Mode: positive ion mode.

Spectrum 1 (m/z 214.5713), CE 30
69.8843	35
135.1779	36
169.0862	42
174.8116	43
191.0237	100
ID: No confident match or formula. Retention 19.2 min.

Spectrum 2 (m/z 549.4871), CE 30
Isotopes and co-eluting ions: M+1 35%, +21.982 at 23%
55.0549	15	C4H7+
57.0705	66	C4H9+
67.0548	43	C5H7+
69.0704	57	C5H9+
71.0860	69	C5H11+
81.0703	76	C6H9+
83.0860	60	C6H11+
85.1016	43	C6H13+
95.0858	100	C7H11+
97.1015	54	C7H13+
109.1013	50	C8H13+
111.1168	23	C8H15+
121.1012	33	C9H13+
123.1168	30	C9H15+
135.1166	32	C10H15+
137.1323	17	C10H17+
302.7896	17
549.4864	26	C35H65O4+ (precursor)
ID: Composition C35H65O4+; not identified further. Class: Glycerolipids. Estimated probability 1.00. Retention 19.4 min.

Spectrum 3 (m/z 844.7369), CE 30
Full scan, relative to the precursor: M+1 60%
67.0548	58	C5H7+
69.0705	49	C5H9+
81.0704	87	C6H9+
83.0860	60	C6H11+
95.0859	100	C7H11+
97.1014	32	C7H13+
107.0858	23	C8H11+
109.1013	52	C8H13+
121.1013	61	C9H13+
123.1169	43	C9H15+
135.1167	59	C10H15+
137.1321	27	C10H17+
149.1324	31	C11H17+
219.2109	22	C16H27+
237.2211	36	C16H29O+
545.4543	22
547.4710	65
573.4867	87
ID: [M+NH4]+ of TG 50:4, C53H94O6 (rule-based lipid annotation). Retention 19.2 min.

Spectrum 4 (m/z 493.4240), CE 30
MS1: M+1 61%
57.0705	80	C4H9+
67.0549	67	C5H7+
69.0705	56	C5H9+
71.0861	71	C5H11+
81.0704	69	C6H9+
83.0860	84	C6H11+
85.1016	79	C6H13+
95.0859	100	C7H11+
97.1015	38	C7H13+
107.0859	30	C8H11+
109.1015	67	C8H13+
121.1013	62	C9H13+
123.1169	42	C9H15+
135.1166	38	C10H15+
210.9341	62
210.9485	100
285.2414	41
302.7868	45
ID: Composition C31H57O4+; not identified further. Possibly formed in the source. Estimated probability 1.00. Retention 19.2 min.

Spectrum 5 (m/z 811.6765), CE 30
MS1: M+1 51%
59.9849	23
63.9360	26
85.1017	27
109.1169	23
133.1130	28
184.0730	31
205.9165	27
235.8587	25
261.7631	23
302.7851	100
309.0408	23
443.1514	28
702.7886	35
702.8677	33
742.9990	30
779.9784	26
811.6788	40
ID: Unassigned. Retention 19.4 min.

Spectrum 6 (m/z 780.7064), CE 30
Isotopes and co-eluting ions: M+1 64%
57.0704	39	C4H9+
69.0704	32	C5H9+
71.0860	51	C5H11+
81.0702	55	C6H9+
83.0858	52	C6H11+
85.1015	39	C6H13+
95.0859	100	C7H11+
97.1013	41	C7H13+
109.1012	57	C8H13+
123.1165	51	C9H15+
137.1322	29	C10H17+
184.0733	28
302.7973	56
481.4244	40
507.4395	48
509.4555	80
521.4539	28
549.4861	39
ID: [M+NH4]+ of TG 45:1, C48H90O6 (rule-based lipid annotation). Retention 19.3 min.

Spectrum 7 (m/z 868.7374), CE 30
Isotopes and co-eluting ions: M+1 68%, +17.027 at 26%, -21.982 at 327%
67.0547	47	C5H7+
69.0704	47	C5H9+
71.0860	100	C5H11+
81.0704	69	C6H9+
83.0859	49	C6H11+
85.1017	72	C6H13+
95.0859	84	C7H11+
97.1014	31	C7H13+
109.1012	57	C8H13+
119.0857	30	C9H11+
123.1169	34	C9H15+
131.0853	30	C10H11+
133.1012	30	C10H13+
145.1009	34	C11H13+
239.2371	30	C16H31O+
302.7938	71
313.2730	38
523.4720	86	C33H63O4+
ID: C55H98NO6+; most likely C55H94O6 as [M+NH4]+. No structure assigned. Estimated probability 0.95. Retention 19.4 min.

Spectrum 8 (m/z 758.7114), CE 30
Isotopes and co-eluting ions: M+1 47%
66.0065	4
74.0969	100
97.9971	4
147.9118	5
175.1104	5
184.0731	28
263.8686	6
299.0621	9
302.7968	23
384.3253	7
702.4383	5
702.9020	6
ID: Unassigned. Retention 19.3 min.

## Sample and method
MS platform: Thermo Q Exactive HF-X Orbitrap
Preparation in this study: Cells treated 24 h, MTBE/methanol lipid extraction with SPLASH LIPIDOMIX internal standard; reversed phase C30 LC, Q Exactive HF-X, polarity switching, MS 200-1400 m/z.
Method: data-dependent MS2, positive mode
Run type: pooled QC
Sample metadata: chromatography: Reversed phase; Thermo Accucore C30 (150 x 2.1mm,2.6um); material: Hep3B Cells
Dataset: Hep3B PNPLA3 wild type and PNPLA3(I148M) lipidomics
